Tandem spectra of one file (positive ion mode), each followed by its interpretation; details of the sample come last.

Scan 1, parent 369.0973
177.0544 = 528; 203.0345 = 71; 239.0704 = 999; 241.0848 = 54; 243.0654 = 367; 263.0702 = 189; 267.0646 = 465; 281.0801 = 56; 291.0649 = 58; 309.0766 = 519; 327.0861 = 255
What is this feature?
Composition C20H17O7+; not identified further. RT = 307 s.
Peaks:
- 177.0544 C10H9O3+ (loss of C10H8O4)
- 203.0345 C11H7O4+ (loss of C9H10O3)
- 239.0704 C15H11O3+ (loss of C5H6O4)
- 241.0848 C15H13O3+ (loss of C5H4O4)
- 243.0654 C14H11O4+ (loss of C6H6O3)
- 263.0702 C17H11O3+ (loss of C3H6O4)
- 267.0646 C16H11O4+ (loss of C4H6O3)
- 281.0801 C17H13O4+ (loss of C3H4O3)
- 291.0649 C18H11O4+ (loss of C2H6O3)
- 309.0766 C18H13O5+ (loss of C2H4O2)
- 327.0861 C18H15O6+ (loss of C2H2O)

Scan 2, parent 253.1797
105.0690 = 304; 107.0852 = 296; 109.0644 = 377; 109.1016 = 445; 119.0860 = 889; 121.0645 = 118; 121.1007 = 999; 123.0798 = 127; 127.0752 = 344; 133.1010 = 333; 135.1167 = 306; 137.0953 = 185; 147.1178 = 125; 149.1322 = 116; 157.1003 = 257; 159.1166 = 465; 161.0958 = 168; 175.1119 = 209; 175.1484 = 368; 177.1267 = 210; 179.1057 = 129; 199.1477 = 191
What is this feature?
Likely formula C15H24O3 ([M+H]+, ion C15H25O3+). RT = 324 s.
Structure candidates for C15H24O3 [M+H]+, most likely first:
- tricinonoic acid, C=C(C=CC(CCC(C)=O)C(C)C)CCC(=O)O (15%)
- 7-methylidene-10-oxo-4-propan-2-ylundec-5-enoic acid, C=C(C=CC(CCC(=O)O)C(C)C)CCC(C)=O (8%)
- something else (77%)
Peaks:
- 105.0690 C8H9+ (loss of C7H16O3)
- 107.0852 C8H11+ (loss of C7H14O3)
- 109.0644 C7H9O+ (loss of C8H16O2)
- 109.1016 C8H13+ (loss of C7H12O3)
- 119.0860 C9H11+ (loss of C6H14O3)
- 121.0645 C8H9O+ (loss of C7H16O2)
- 121.1007 C9H13+ (loss of C6H12O3)
- 123.0798 C8H11O+ (loss of C7H14O2)
- 127.0752 C7H11O2+ (loss of C8H14O)
- 133.1010 C10H13+ (loss of C5H12O3)
- 135.1167 C10H15+ (loss of C5H10O3)
- 137.0953 C9H13O+ (loss of C6H12O2)
- 149.1322 C11H17+ (loss of C4H8O3)
- 157.1003 C12H13+ (loss of C3H12O3)
- 159.1166 C12H15+ (loss of C3H10O3)
- 175.1119 C12H15O+ (loss of C3H10O2)
- 175.1484 C13H19+ (loss of C2H6O3)
- 177.1267 C12H17O+ (loss of C3H8O2)
- 179.1057 C11H15O2+ (loss of C4H10O)
- 199.1477 C15H19+ (loss of 3 H2O)

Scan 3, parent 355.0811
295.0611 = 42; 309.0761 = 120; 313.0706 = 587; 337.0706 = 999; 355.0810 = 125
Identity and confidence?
Composition C19H15O7+; not identified further. RT = 327 s.
Peaks:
- 295.0611 C17H11O5+ (loss of C2H4O2)
- 309.0761 C18H13O5+ (loss of CH2O2)
- 313.0706 C17H13O6+ (loss of C2H2O)
- 337.0706 C19H13O6+ (loss of H2O)
- 355.0810 C19H15O7+ (precursor)

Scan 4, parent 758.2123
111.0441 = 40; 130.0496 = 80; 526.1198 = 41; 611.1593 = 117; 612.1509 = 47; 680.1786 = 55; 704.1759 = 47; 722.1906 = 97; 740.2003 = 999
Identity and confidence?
Formula C44H26F3N7O3 ([M+H]+), rings plus double bonds: 34. No structure assigned. RT = 329 s.
Peaks:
- 111.0441 C6H7O2+
- 130.0496 C5H8NO3+
- 722.1906 C44H23F3N7O+ (loss of 2 H2O)
- 740.2003 C44H25F3N7O2+ (loss of H2O)

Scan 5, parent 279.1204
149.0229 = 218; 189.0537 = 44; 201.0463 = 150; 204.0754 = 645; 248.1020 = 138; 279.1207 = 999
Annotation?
Likely formula C13H20O5 ([M+Na]+, ion C13H20NaO5+). RT = 331 s.
Structure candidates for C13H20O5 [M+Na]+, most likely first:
- 2-[4-(3-Hydroxypropyl)-2-methoxyphenoxy]-1,3-propanediol, COc1cc(CCCO)ccc1OC(CO)CO (29%)
- something else (71%)
Peaks:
- 149.0229 C8H5O3+ (loss of C5H15NaO2)
- 204.0754 C10H13NaO3+•
- 248.1020 C12H17NaO4+•
- 279.1207 C13H20NaO5+ (precursor)

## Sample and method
Source: Streptomyces sp. MBT84
MS platform: Shimadzu 9030 QTOF mass spectrometer
Material: agar culture extract
Medium: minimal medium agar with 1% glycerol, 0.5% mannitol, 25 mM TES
Treatment: catechol
Time: 5 days
Dose: 100 µM
Title: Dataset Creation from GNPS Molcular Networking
